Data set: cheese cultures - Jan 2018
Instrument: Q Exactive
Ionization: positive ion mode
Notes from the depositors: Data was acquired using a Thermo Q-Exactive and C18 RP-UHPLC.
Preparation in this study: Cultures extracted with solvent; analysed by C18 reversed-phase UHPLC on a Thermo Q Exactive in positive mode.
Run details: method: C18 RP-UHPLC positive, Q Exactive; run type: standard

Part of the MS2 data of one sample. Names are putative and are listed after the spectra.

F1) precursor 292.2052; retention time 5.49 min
> 75.8993 3
> 78.0986 3
> 91.0540 30 "C7H7+"
> 98.0964 4 "C6H12N+"
> 105.0698 29 "C8H9+"
> 117.0699 31 "C9H9+"
> 155.0848 4 "C12H11+"
> 191.0852 14 "C15H11+"
> 205.0989 5
> 228.9173 5
> 233.1318 39 "C18H17+ (loss of C3H9N)"
> 292.2057 100 "C21H26N+ precursor"
F2) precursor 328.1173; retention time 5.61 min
> 222.8996 9
> 240.9099 11
> 264.8729 4
> 282.0748 13 "C16H12NO4+ (loss of C2H6O)"
> 300.0859 100 "C16H14NO5+ (loss of C2H4)"
> 301.0895 10
F3) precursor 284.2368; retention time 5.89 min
> 58.0655 5 "C3H8N+"
> 67.0545 3 "C5H7+"
> 81.0701 1
> 95.0855 5 "C7H11+"
> 109.1012 6 "C8H13+"
> 117.0697 39 "C9H9+"
> 123.1170 3 "C9H15+"
> 129.0699 8 "C10H9+"
> 131.0854 4 "C10H11+"
> 141.0694 2 "C11H9+"
> 143.0855 34 "C11H11+"
> 157.1009 11 "C12H13+"
> 171.1169 7 "C13H15+"
> 183.1162 2 "C14H15+"
> 185.1320 4 "C14H17+ (loss of C6H13N)"
> 197.1327 8 "C15H17+ (loss of C5H13N)"
> 220.9066 2
> 284.2367 100 "C20H30N+ precursor"
F4) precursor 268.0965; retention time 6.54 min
> 184.1118 4 "C13H14N+ (loss of C3O3)"
> 212.1068 12 "C14H14NO+ (loss of C2O2)"
> 213.1101 1
> 240.1015 1 "C15H14NO2+ (loss of CO)"
> 268.0964 100 "C16H14NO3+ precursor"
F5) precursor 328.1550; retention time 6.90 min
> 71.0309 3
> 84.9598 4
> 109.0650 3
> 127.9534 4
> 222.8992 21
> 228.7851 4
> 240.9103 31
> 263.9247 4
> 264.8728 6
> 268.0962 100 "C16H14NO3+ (loss of C3H8O)"
> 269.0998 8
> 286.1071 31 "C16H16NO4+ (loss of C3H6)"
> 310.3084 6
F6) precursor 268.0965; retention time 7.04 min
> 69.0700 1
> 73.0288 1 "C3H5O2+"
> 83.0855 1
> 85.0026 2
> 184.1123 3 "C13H14N+ (loss of C3O3)"
> 192.1515 1
> 204.9329 1
> 212.1069 15 "C14H14NO+ (loss of C2O2)"
> 221.9057 3
> 226.9525 2
> 240.1013 1 "C15H14NO2+ (loss of CO)"
> 244.9621 1
> 268.0964 100 "C16H14NO3+ precursor"
F7) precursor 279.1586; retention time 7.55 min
> 57.0704 25 "C4H9+"
> 80.9481 12
> 84.0808 8
> 91.0543 19 "C7H7+"
> 105.0698 18 "C8H9+"
> 117.0699 14 "C9H9+"
> 124.0872 8
> 149.0233 100 "C8H5O3+"
> 155.0851 4
> 156.0113 4
> 174.9004 6
> 191.0853 7 "C15H11+ (loss of CH12O4)"
> 192.9110 18
> 204.0434 11
> 210.9218 12
> 215.9270 8
> 233.1320 19
> 234.1359 4
F8) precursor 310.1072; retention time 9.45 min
> 52.9385 2
> 55.0082 2
> 69.0702 7 "C5H9+"
> 71.0853 2
> 83.0855 3
> 90.9768 3
> 97.1011 3
> 210.0562 3
> 238.0862 35 "C15H12NO2+ (loss of C3H4O2)"
> 282.0749 43 "C16H12NO4+ (loss of C2H4)"
> 310.1065 100 "C18H16NO4+ precursor"
F9) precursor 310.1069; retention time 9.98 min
> 57.0702 2 "C4H9+"
> 60.0446 2 "C2H6NO+"
> 64.9777 2
> 71.0857 3
> 83.0855 3
> 97.1009 2
> 150.1864 2
> 220.1488 2
> 238.0863 27 "C15H12NO2+ (loss of C3H4O2)"
> 268.2982 3
> 282.0756 33 "C16H12NO4+ (loss of C2H4)"
> 310.1067 100 "C18H16NO4+ precursor"

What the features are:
F1 (292.2052): Likely formula C21H25N ([M+H]+, ion C21H26N+). Class: Dibenzocycloheptenes. Confidence 0.97.
Structure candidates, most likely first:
- CCN(C)CCC=C1c2ccccc2CCc2ccccc21 as [M+H]+ (44%)
- CC(C)NCCC=C1c2ccccc2CCc2ccccc21 as [M+H]+ (17%)
- C[N+](C)(C)CCC=C1c2ccccc2CCc2ccccc21 as [M]+ (6%)
- none of these (33%)
F2 (328.1173): Likely formula C18H17NO5 ([M+H]+, ion C18H18NO5+). Confidence 0.92.
F3 (284.2368): Likely formula C20H29N ([M+H]+, ion C20H30N+). Confidence 0.90.
Structure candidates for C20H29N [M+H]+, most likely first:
- CN(C)CCC=C1c2ccccc2CCC2CCCCC12 (28%)
- none of these (72%)
F4 (268.0965): Composition C16H14NO3+; not identified further. Class: Coumarins and derivatives.
Structure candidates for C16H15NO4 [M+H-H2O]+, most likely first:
- Coumarin 343, O=C(O)c1cc2cc3c4c(c2oc1=O)CCCN4CCC3 (30%)
- none of these (70%)
F5 (328.1550): Likely formula C19H21NO4 ([M+H]+, ion C19H22NO4+). Confidence 0.93.
Structure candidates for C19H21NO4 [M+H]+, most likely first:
- CC(C)OC(=O)c1cc2cc3c4c(c2oc1=O)CCCN4CCC3 (41%)
- none of these (59%)
F6 (268.0965): Composition C16H14NO3+; not identified further. Class: Coumarins and derivatives. Confidence 0.93.
Structure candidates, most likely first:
- Coumarin 343, O=C(O)c1cc2cc3c4c(c2oc1=O)CCCN4CCC3 as [M+H-H2O]+ (30%)
- Cc1cc(=O)oc2c1c(=O)n1c3c(cccc23)CCC1 as [M+H]+ (9%)
- none of these (61%)
F7 (279.1586): Likely formula C16H22O4 ([M+H]+, ion C16H23O4+). Class: Benzene and substituted derivatives. Confidence 0.90.
Structure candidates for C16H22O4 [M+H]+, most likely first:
- Diisobutyl phthalate, CC(C)COC(=O)c1ccccc1C(=O)OCC(C)C (10%)
- O=C1CCC2(CC1)OOC1(O2)C2CC3CC(C2)CC1C3 (5%)
- Dibutyl phthalate, CCCCOC(=O)c1ccccc1C(=O)OCCCC (4%)
- none of these (81%)
F8 (310.1072): Best ion formula, uncertain: C18H16NO4+.
F9 (310.1069): Composition C18H16NO4+; not identified further.
Structure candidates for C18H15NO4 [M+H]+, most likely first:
- ethyl 4-(1,3-dioxo-4H-isoquinolin-2-yl)benzoate, CCOC(=O)c1ccc(N2C(=O)Cc3ccccc3C2=O)cc1 (8%)
- ethyl 2-(4-hydroxyphenyl)-4-oxoquinoline-1-carboxylate, CCOC(=O)n1c(-c2ccc(O)cc2)cc(=O)c2ccccc21 (3%)
- ethyl N-(2-oxo-3-phenylchromen-7-yl)carbamate, CCOC(=O)Nc1ccc2cc(-c3ccccc3)c(=O)oc2c1 (3%)
- none of these (86%)
